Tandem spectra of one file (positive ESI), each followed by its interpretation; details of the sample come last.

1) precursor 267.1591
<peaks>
267.160 / 316 precursor
249.149 / 27
240.168 / 57
239.165 / 585 C14H23O3+ (loss of CO)
183.102 / 107 C10H15O3+ (loss of C5H8O)
169.086 / 122 C9H13O3+ (loss of C6H10O)
155.071 / 62 C8H11O3+ (loss of C7H12O)
141.055 / 95 C7H9O3+ (loss of C8H14O)
135.117 / 51 C10H15+ (loss of C5H8O4)
127.039 / 999 C6H7O3+ (loss of C9H16O)
123.117 / 39
123.081 / 35
115.039 / 122 C5H7O3+ (loss of C10H16O)
109.029 / 93 C6H5O2+ (loss of C9H18O2)
</peaks>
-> Composition C15H23O4+; not identified further. Retention 5.0 min.

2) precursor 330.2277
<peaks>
285.170 / 234 C15H25O5+ (loss of C2H7N)
284.064 / 36
268.163 / 75
267.160 / 999 C15H23O4+ (loss of C2H9NO)
249.149 / 22
239.165 / 173 C14H23O3+ (loss of C3H9NO2)
169.086 / 30
127.039 / 68 C6H7O3+
123.081 / 26
</peaks>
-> Likely formula C17H28O5 ([M+NH4]+, ion C17H32NO5+). Retention 5.0 min.
Candidates for C17H28O5 [M+NH4]+, with the chance of each: Sinulolide I, CCOC(=O)CCCCCCCCC1(O)OC(=O)C(C)=C1C 31%; other 69%

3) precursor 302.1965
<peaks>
285.170 / 198 C15H25O5+ (loss of NH3)
268.163 / 94
267.160 / 999 C15H23O4+ (loss of H2O + NH3)
239.165 / 281 C14H23O3+ (loss of CH5NO2)
127.039 / 93 C6H7O3+ (loss of C9H21NO2)
</peaks>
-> Composition C15H28NO5+; not identified further. Retention 5.0 min.

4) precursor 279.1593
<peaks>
279.159 / 999 precursor
261.149 / 362 C16H21O3+ (loss of H2O)
243.138 / 69 C16H19O2+ (loss of 2 H2O)
195.102 / 74 C11H15O3+ (loss of C5H8O)
183.102 / 54 C10H15O3+ (loss of C6H8O)
147.117 / 233 C11H15+ (loss of C5H8O4)
135.117 / 460 C10H15+ (loss of C6H8O4)
133.101 / 44 C10H13+ (loss of C6H10O4)
127.039 / 383 C6H7O3+ (loss of C10H16O)
125.060 / 42 C7H9O2+ (loss of C9H14O2)
123.081 / 46 C8H11O+ (loss of C8H12O3)
121.101 / 145 C9H13+ (loss of C7H10O4)
115.075 / 84 C6H11O2+ (loss of C10H12O2)
107.086 / 69 C8H11+ (loss of C8H12O4)
</peaks>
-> Likely formula C16H22O4 ([M+H]+, ion C16H23O4+). Retention 5.2 min.

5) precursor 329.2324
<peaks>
312.226 / 120
311.222 / 999 C18H31O4+ (loss of H2O)
293.212 / 98 C18H29O3+ (loss of 2 H2O)
281.212 / 61 C17H29O3+ (loss of CH4O2)
211.133 / 99 C12H19O3+ (loss of C6H14O2)
197.118 / 97 C11H17O3+ (loss of C7H16O2)
183.102 / 79 C10H15O3+ (loss of C8H18O2)
169.086 / 72 C9H13O3+ (loss of C9H20O2)
141.055 / 61 C7H9O3+ (loss of C11H24O2)
127.039 / 556 C6H7O3+
115.039 / 104 C5H7O3+
111.117 / 104 C8H15+
109.101 / 52 C8H13+
109.029 / 47 C6H5O2+
</peaks>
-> Likely formula C18H32O5 ([M+H]+, ion C18H33O5+). Retention 5.3 min.

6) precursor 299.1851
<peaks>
299.186 / 113 precursor
282.179 / 131
281.175 / 999 C16H25O4+ (loss of H2O)
263.165 / 25
254.184 / 95
253.180 / 787 C15H25O3+ (loss of CH2O2)
197.118 / 63 C11H17O3+ (loss of C5H10O2)
183.102 / 77 C10H15O3+ (loss of C6H12O2)
169.086 / 59 C9H13O3+ (loss of C7H14O2)
155.071 / 33
141.055 / 34
127.039 / 455 C6H7O3+ (loss of C10H20O2)
115.039 / 60 C5H7O3+ (loss of C11H20O2)
109.029 / 27
</peaks>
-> Likely formula C16H26O5 ([M+H]+, ion C16H27O5+). Retention 5.4 min.

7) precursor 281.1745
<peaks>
281.175 / 335 precursor
263.165 / 31
254.184 / 54
253.180 / 544 C15H25O3+ (loss of CO)
211.133 / 35
197.118 / 90 C11H17O3+ (loss of C5H8O)
183.102 / 112 C10H15O3+ (loss of C6H10O)
169.086 / 108 C9H13O3+ (loss of C7H12O)
155.070 / 61 C8H11O3+ (loss of C8H14O)
141.055 / 77 C7H9O3+ (loss of C9H16O)
127.039 / 999 C6H7O3+ (loss of C10H18O)
123.081 / 33
115.039 / 109 C5H7O3+ (loss of C11H18O)
109.029 / 73 C6H5O2+ (loss of C10H20O2)
</peaks>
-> Composition C16H25O4+; not identified further. Retention 5.4 min.

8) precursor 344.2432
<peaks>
344.242 / 166 precursor
299.186 / 106 C16H27O5+ (loss of C2H7N)
298.210 / 49
297.206 / 75 C17H29O4+ (loss of CH5NO)
291.196 / 42 C18H27O3+ (loss of 2 H2O + NH3)
282.178 / 95
281.175 / 999 C16H25O4+ (loss of C2H9NO)
259.189 / 79
258.186 / 231 C17H24NO+ (loss of CH10O4)
253.181 / 132 C15H25O3+ (loss of C3H9NO2)
247.073 / 44
169.086 / 54 C9H13O3+ (loss of C9H21NO2)
127.039 / 212 C6H7O3+
123.081 / 55 C8H11O+
</peaks>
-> Composition C18H34NO5+; not identified further. Retention 5.5 min.

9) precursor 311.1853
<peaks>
294.179 / 128
293.175 / 999 C17H25O4+ (loss of H2O)
276.168 / 59
275.165 / 543 C17H23O3+ (loss of 2 H2O)
257.154 / 79 C17H21O2+ (loss of 3 H2O)
209.118 / 51 C12H17O3+ (loss of C5H10O2)
197.118 / 42 C11H17O3+ (loss of C6H10O2)
161.133 / 220 C12H17+ (loss of C5H10O5)
149.133 / 325 C11H17+ (loss of C6H10O5)
141.055 / 51 C7H9O3+ (loss of C10H18O2)
135.117 / 212 C10H15+ (loss of C7H12O5)
127.039 / 350 C6H7O3+ (loss of C11H20O2)
121.101 / 84 C9H13+ (loss of C8H14O5)
107.086 / 78 C8H11+
</peaks>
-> Composition C17H27O5+; not identified further. Retention 5.6 min.

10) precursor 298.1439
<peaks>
238.123 / 165 C16H16NO+ (loss of C2H4O2)
181.106 / 30
180.102 / 532 C10H14NO2+ (loss of C8H6O)
163.076 / 33
121.084 / 42
120.081 / 999 C8H10N+ (loss of C10H10O3)
</peaks>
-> Likely formula C18H19NO3 ([M+H]+, ion C18H20NO3+). Retention 5.6 min.
Candidates for C18H19NO3 [M+H]+, with the chance of each: methyl 3-phenyl-2-[(2-phenylacetyl)amino]propanoate, COC(=O)C(Cc1ccccc1)NC(=O)Cc1ccccc1 (in silico) 20%; other 80%

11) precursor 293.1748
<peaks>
293.175 / 999 precursor
276.168 / 43
275.165 / 468 C17H23O3+ (loss of H2O)
257.154 / 77 C17H21O2+ (loss of 2 H2O)
211.149 / 43 C16H19+ (loss of CH6O4)
209.117 / 48 C12H17O3+ (loss of C5H8O)
197.118 / 47 C11H17O3+ (loss of C6H8O)
161.133 / 192 C12H17+ (loss of C5H8O4)
149.133 / 344 C11H17+ (loss of C6H8O4)
141.055 / 46 C7H9O3+ (loss of C10H16O)
135.117 / 179 C10H15+ (loss of C7H10O4)
127.039 / 373 C6H7O3+ (loss of C11H18O)
121.101 / 72 C9H13+ (loss of C8H12O4)
107.086 / 92 C8H11+ (loss of C9H14O4)
</peaks>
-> Composition C17H25O4+; not identified further. Retention 5.6 min.

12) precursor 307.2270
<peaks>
307.227 / 468 precursor
289.217 / 123 C19H29O2+ (loss of H2O)
237.149 / 70 C14H21O3+ (loss of C5H10)
225.149 / 116 C13H21O3+ (loss of C6H10)
223.133 / 69 C13H19O3+ (loss of C6H12)
211.133 / 141 C12H19O3+ (loss of C7H12)
197.118 / 125 C11H17O3+ (loss of C8H14)
169.086 / 129 C9H13O3+ (loss of C10H18)
127.039 / 999 C6H7O3+ (loss of C13H24)
125.133 / 72 C9H17+ (loss of C10H14O3)
115.039 / 90 C5H7O3+ (loss of C14H24)
113.060 / 67 C6H9O2+ (loss of C13H22O)
111.117 / 131 C8H15+ (loss of C11H16O3)
109.029 / 75 C6H5O2+ (loss of C13H26O)
</peaks>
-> Composition C19H31O3+; not identified further. Retention 5.7 min.

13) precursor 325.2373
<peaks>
325.238 / 999 precursor
307.227 / 98 C19H31O3+ (loss of H2O)
225.149 / 64 C13H21O3+ (loss of C6H12O)
211.133 / 75 C12H19O3+ (loss of C7H14O)
197.118 / 55 C11H17O3+ (loss of C8H16O)
183.102 / 49 C10H15O3+ (loss of C9H18O)
169.086 / 50 C9H13O3+ (loss of C10H20O)
127.039 / 477 C6H7O3+ (loss of C13H26O)
123.081 / 48 C8H11O+
121.101 / 42 C9H13+
115.039 / 71 C5H7O3+
111.117 / 60 C8H15+
109.101 / 42 C8H13+
109.029 / 42 C6H5O2+
</peaks>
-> Composition C19H33O4+; not identified further. Retention 5.8 min.

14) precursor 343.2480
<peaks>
326.241 / 133
325.238 / 999 C19H33O4+ (loss of H2O)
307.227 / 87 C19H31O3+ (loss of 2 H2O)
237.149 / 44
225.149 / 91 C13H21O3+ (loss of C6H14O2)
211.133 / 105 C12H19O3+ (loss of C7H16O2)
197.118 / 112 C11H17O3+ (loss of C8H18O2)
183.102 / 92 C10H15O3+ (loss of C9H20O2)
169.086 / 70 C9H13O3+ (loss of C10H22O2)
141.055 / 60 C7H9O3+
127.039 / 581 C6H7O3+
125.133 / 44 C9H17+
115.039 / 115 C5H7O3+
111.117 / 83 C8H15+
</peaks>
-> Likely formula C19H34O5 ([M+H]+, ion C19H35O5+). Retention 5.8 min.

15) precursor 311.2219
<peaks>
311.222 / 999 precursor
293.211 / 48 C18H29O3+ (loss of H2O)
215.084 / 64
211.133 / 46 C12H19O3+ (loss of C6H12O)
197.118 / 61 C11H17O3+ (loss of C7H14O)
183.102 / 45 C10H15O3+ (loss of C8H16O)
169.086 / 47 C9H13O3+ (loss of C9H18O)
159.021 / 45
141.055 / 46 C7H9O3+ (loss of C11H22O)
127.039 / 373 C6H7O3+ (loss of C12H24O)
123.081 / 44 C8H11O+ (loss of C10H20O3)
115.039 / 62 C5H7O3+ (loss of C13H24O)
111.117 / 61 C8H15+
109.101 / 50 C8H13+
</peaks>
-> Composition C18H31O4+; not identified further. Retention 5.8 min.

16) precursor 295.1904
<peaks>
295.191 / 241 precursor
268.199 / 48
267.196 / 457 C16H27O3+ (loss of CO)
211.133 / 79 C12H19O3+ (loss of C5H8O)
197.118 / 122 C11H17O3+ (loss of C6H10O)
183.102 / 116 C10H15O3+ (loss of C7H12O)
169.086 / 112 C9H13O3+ (loss of C8H14O)
155.070 / 68 C8H11O3+ (loss of C9H16O)
141.055 / 62 C7H9O3+ (loss of C10H18O)
127.039 / 999 C6H7O3+ (loss of C11H20O)
123.081 / 73 C8H11O+ (loss of C9H16O3)
115.039 / 95 C5H7O3+ (loss of C12H20O)
109.101 / 59 C8H13+ (loss of C9H14O4)
109.029 / 84 C6H5O2+ (loss of C11H22O2)
</peaks>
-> Composition C17H27O4+; not identified further. Retention 5.9 min.

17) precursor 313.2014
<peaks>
313.201 / 119 precursor
296.194 / 90
295.191 / 999 C17H27O4+ (loss of H2O)
268.199 / 74
267.196 / 842 C16H27O3+ (loss of CH2O2)
211.133 / 88 C12H19O3+ (loss of C5H10O2)
197.117 / 97 C11H17O3+ (loss of C6H12O2)
183.102 / 88 C10H15O3+ (loss of C7H14O2)
169.086 / 63 C9H13O3+ (loss of C8H16O2)
155.070 / 33
141.055 / 41 C7H9O3+ (loss of C10H20O2)
127.039 / 453 C6H7O3+ (loss of C11H22O2)
115.039 / 62 C5H7O3+ (loss of C12H22O2)
109.029 / 32
</peaks>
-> Likely formula C17H28O5 ([M+H]+, ion C17H29O5+). Retention 5.9 min.

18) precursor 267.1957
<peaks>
267.196 / 404 precursor
211.133 / 74 C12H19O3+ (loss of C4H8)
197.118 / 95 C11H17O3+ (loss of C5H10)
183.102 / 110 C10H15O3+ (loss of C6H12)
169.086 / 108 C9H13O3+ (loss of C7H14)
155.071 / 44 C8H11O3+ (loss of C8H16)
147.065 / 45
141.055 / 71 C7H9O3+ (loss of C9H18)
129.055 / 55 C6H9O3+ (loss of C10H18)
127.039 / 999 C6H7O3+ (loss of C10H20)
121.065 / 322 C8H9O+ (loss of C8H18O2)
115.039 / 92 C5H7O3+ (loss of C11H20)
111.044 / 44 C6H7O2+ (loss of C10H20O)
109.029 / 96 C6H5O2+ (loss of C10H22O)
</peaks>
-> Composition C16H27O3+; not identified further. Retention 5.9 min.

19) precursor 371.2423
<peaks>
353.233 / 192 C20H33O5+ (loss of H2O)
335.222 / 213 C20H31O4+ (loss of 2 H2O)
309.243 / 144 C19H33O3+ (loss of CH2O3)
307.227 / 999 C19H31O3+ (loss of CH2O2 + H2O)
251.165 / 386 C15H23O3+ (loss of C5H12O3)
239.165 / 197 C14H23O3+ (loss of C6H12O3)
237.149 / 215 C14H21O3+ (loss of C6H14O3)
225.149 / 393 C13H21O3+ (loss of C7H14O3)
223.133 / 156 C13H19O3+ (loss of C7H16O3)
211.133 / 448 C12H19O3+ (loss of C8H16O3)
197.118 / 384 C11H17O3+ (loss of C9H18O3)
183.102 / 242 C10H15O3+ (loss of C10H20O3)
127.039 / 606 C6H7O3+
111.117 / 148 C8H15+
</peaks>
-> Likely formula C20H34O6 ([M+H]+, ion C20H35O6+). Retention 5.9 min.

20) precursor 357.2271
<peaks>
313.202 / 22
312.226 / 126
311.222 / 999 C18H31O4+ (loss of CH2O2)
295.191 / 158 C17H27O4+ (loss of C2H6O2)
267.196 / 31
127.039 / 55 C6H7O3+
</peaks>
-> Likely formula C19H32O6 ([M+H]+, ion C19H33O6+). Retention 5.9 min.

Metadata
Source: Streptomyces sp.
Mass spectrometer: Q Exactive
Medium: ISP-2 agar
Method: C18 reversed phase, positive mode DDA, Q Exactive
Extract: methanol
Time: 14 days
Material: culture extract
Study: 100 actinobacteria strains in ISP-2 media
Keywords: Streptomyces, Natural Products, Actinobacteria
